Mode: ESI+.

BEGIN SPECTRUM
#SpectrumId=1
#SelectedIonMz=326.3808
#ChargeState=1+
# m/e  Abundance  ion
184.2081  20  C12H26N+ (C10H22 lost)
186.2228  213  C12H28N+ (C10H20 lost)
187.2272  27
326.3805  999  precursor
END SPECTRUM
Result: [M]+ of C22H48N: Didecyl-dimethylammonium, CCCCCCCCCC[N+](C)(C)CCCCCCCCCC, or an isomer much like it. Retention time: 472 s.
Possible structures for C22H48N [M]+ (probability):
Didecyl-dimethylammonium, CCCCCCCCCC[N+](C)(C)CCCCCCCCCC, p=96%
other, p=4%

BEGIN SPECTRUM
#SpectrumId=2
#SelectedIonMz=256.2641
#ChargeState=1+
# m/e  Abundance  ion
69.0719  90
70.0665  110  C4H8N+ (C12H26O lost)
81.0707  47  C6H9+ (C10H25NO lost)
83.0866  137  C6H11+ (C10H23NO lost)
84.0809  289  C5H10N+ (C11H24O lost)
98.0957  85  C6H12N+ (C10H22O lost)
238.2545  282  C16H32N+ (H2O lost)
256.2645  999  precursor
END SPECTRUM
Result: Likely formula C16H33NO ([M+H]+, ion C16H34NO+). Retention time: 524 s.

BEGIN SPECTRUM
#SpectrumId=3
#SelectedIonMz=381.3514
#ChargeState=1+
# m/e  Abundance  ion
81.0712  219  C6H9+
83.0864  122  C6H11+
93.0695  164  C7H9+
95.0860  277  C7H11+
97.1026  135  C7H13+
105.0702  290  C8H9+
107.0849  185  C8H11+
109.1004  227  C8H13+
117.0696  153  C9H9+
119.0860  185  C9H11+
121.1015  87  C9H13+
123.1161  153  C9H15+
131.0857  364  C10H11+
133.1009  478  C10H13+
135.1168  126  C10H15+
137.1339  80  C10H17+
143.0828  88
145.1010  999  C11H13+
146.1067  108
147.1165  535  C11H15+
149.1322  126  C11H17+
157.1011  261  C12H13+
159.1171  856  C12H15+
160.1203  90
161.1308  173  C12H17+
171.1175  79  C13H15+
173.1327  366  C13H17+
175.1470  78  C13H19+
185.1316  150  C14H17+ (C14H28 lost)
187.1476  98  C14H19+ (C14H26 lost)
199.1468  229  C15H19+ (C13H26 lost)
213.1632  228  C16H21+ (C12H24 lost)
241.1935  76  C18H25+ (C10H20 lost)
255.2100  104  C19H27+ (C9H18 lost)
273.2579  86  C20H33+ (C8H12 lost)
381.3504  797  precursor
END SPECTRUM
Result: Composition C28H45+; not identified further. Class: Steroids and steroid derivatives. Retention time: 539 s.

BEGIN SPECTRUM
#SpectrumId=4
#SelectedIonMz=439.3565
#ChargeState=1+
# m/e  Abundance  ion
81.0691  28  C6H9+
95.0845  39  C7H11+
107.0856  27  C8H11+
109.1021  39  C8H13+
119.0860  32  C9H11+
121.1007  49  C9H13+
123.1171  48  C9H15+
133.1020  47  C10H13+
135.1158  57  C10H15+
137.0950  22  C9H13O+
137.1323  37  C10H17+
149.0961  87  C10H13O+
149.1324  42  C11H17+
159.1192  22
161.1324  23  C12H17+
163.1123  24  C11H15O+
163.1480  22  C12H19+
173.1329  32  C13H17+
175.1482  46  C13H19+
177.1250  27
177.1615  22
187.1465  45  C14H19+
191.1763  27
201.1637  28  C15H21+
205.1551  28
205.1946  30  C15H25+
215.1785  37  C16H23+
217.1588  31  C15H21O+
233.1552  76  C15H21O2+
233.1913  31  C16H25O+
287.2349  45  C20H31O+ (C10H16O lost)
301.2177  35  C20H29O2+ (C10H18 lost)
405.3539  33
421.3474  28  C30H45O+ (H2O lost)
423.3622  44
439.3574  999  precursor
END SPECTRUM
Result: Likely formula C30H46O2 ([M+H]+, ion C30H47O2+). Class: Prenol lipids. Retention time: 546 s.

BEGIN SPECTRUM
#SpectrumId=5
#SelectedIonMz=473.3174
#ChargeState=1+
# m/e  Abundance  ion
249.0664  160  C13H14O3P+
250.0740  31
305.1299  467  C17H22O3P+ (C12H24 lost)
306.1327  97
361.1926  999  C21H30O3P+ (C8H16 lost)
362.1972  239
417.2554  185  C25H38O3P+ (C4H8 lost)
418.2592  76
473.3154  33  precursor
END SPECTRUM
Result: Likely formula C29H45O3P ([M+H]+, ion C29H46O3P+). Retention time: 557 s.
Possible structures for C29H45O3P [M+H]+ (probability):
CC(C)(C)c1ccc(OP(C)(=O)Oc2ccc(C(C)(C)C)cc2C(C)(C)C)c(C(C)(C)C)c1, p=25%
bis(2,4-ditert-butylphenyl) methyl phosphite, COP(Oc1ccc(C(C)(C)C)cc1C(C)(C)C)Oc1ccc(C(C)(C)C)cc1C(C)(C)C, p=14%
Cc1cc(C(C)(C)C)c(OP(O)Oc2ccc(C(C)(C)C)cc2C(C)(C)C)c(C(C)(C)C)c1, p=11%
other, p=50%

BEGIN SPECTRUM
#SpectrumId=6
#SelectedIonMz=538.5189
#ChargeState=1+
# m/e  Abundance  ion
236.2387  44  C16H30N+
252.2686  102  C17H34N+
264.2679  999  C18H34N+
265.2718  207
282.2788  173  C18H36NO+
318.7906  70
336.8002  112
337.8084  37
354.8091  38
363.7919  35
381.8002  158
408.7894  42
415.8037  41
426.7947  84
453.7829  30
471.7958  56
489.8056  68
END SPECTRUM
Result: [M+H]+ of Cer 18:1;O2/16:0, C34H67NO3 (rule-based lipid annotation). Retention time: 651 s.

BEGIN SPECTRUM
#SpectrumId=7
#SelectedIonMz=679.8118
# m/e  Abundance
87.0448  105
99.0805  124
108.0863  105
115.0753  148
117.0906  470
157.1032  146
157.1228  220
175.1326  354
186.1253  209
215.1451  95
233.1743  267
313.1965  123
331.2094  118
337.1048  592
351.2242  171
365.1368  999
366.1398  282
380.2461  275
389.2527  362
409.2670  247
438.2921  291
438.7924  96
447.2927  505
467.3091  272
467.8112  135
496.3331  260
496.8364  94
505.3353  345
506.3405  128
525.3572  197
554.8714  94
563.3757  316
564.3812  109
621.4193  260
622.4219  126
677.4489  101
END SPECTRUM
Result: Unknown. Retention time: 691 s.

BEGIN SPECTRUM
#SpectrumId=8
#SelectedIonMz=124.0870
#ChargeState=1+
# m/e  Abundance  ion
62.9315  29
64.9300  18
66.0362  23
79.0551  14
80.0516  21
83.0610  291  C4H7N2+ (C2H3N lost)
106.0657  17
107.0612  59  C6H7N2+ (NH3 lost)
108.0639  24
121.0895  14
122.0944  45
124.0871  999  precursor
END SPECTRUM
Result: Composition C6H10N3+; not identified further. Retention time: 731 s.

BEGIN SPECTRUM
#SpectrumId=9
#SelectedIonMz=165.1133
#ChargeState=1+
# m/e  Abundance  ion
66.0350  84  C4H4N+ (C4H9N3 lost)
67.0296  56  C3H3N2+ (C5H10N2 lost)
79.0528  90  C6H7+ (C2H6N4 lost)
80.0525  144
83.0610  770  C4H7N2+ (C4H6N2 lost)
84.0626  79
94.0657  89  C6H8N+ (C2H5N3 lost)
95.0591  83  C5H7N2+ (C3H6N2 lost)
96.0694  56
97.0762  64  C5H9N2+ (C3H4N2 lost)
106.0661  156  C7H8N+ (CH5N3 lost)
107.0587  227  C6H7N2+ (C2H6N2 lost)
108.0561  68  C5H6N3+ (C3H7N lost)
108.0795  64  C7H10N+ (CH3N3 lost)
109.0768  165  C6H9N2+ (C2H4N2 lost)
110.0829  81
121.0758  63  C7H9N2+ (CH4N2 lost)
121.0883  87
122.0775  160
123.0873  381
124.0464  61
124.0854  999  C6H10N3+ (C2H3N lost)
125.0803  220
125.1085  61  C7H13N2+ (CN2 lost)
132.0687  60
134.0942  58
135.0933  61
136.0882  133  C7H10N3+ (CH3N lost)
136.1104  82
137.1049  84
146.0952  56
147.0925  273
148.0870  875  C8H10N3+ (NH3 lost)
149.0886  152
150.0914  61
163.0995  256
END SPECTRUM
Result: Tentative composition C8H13N4+. Retention time: 731 s.

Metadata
Sample origin: Homo sapiens
MS platform: maXis
Preparation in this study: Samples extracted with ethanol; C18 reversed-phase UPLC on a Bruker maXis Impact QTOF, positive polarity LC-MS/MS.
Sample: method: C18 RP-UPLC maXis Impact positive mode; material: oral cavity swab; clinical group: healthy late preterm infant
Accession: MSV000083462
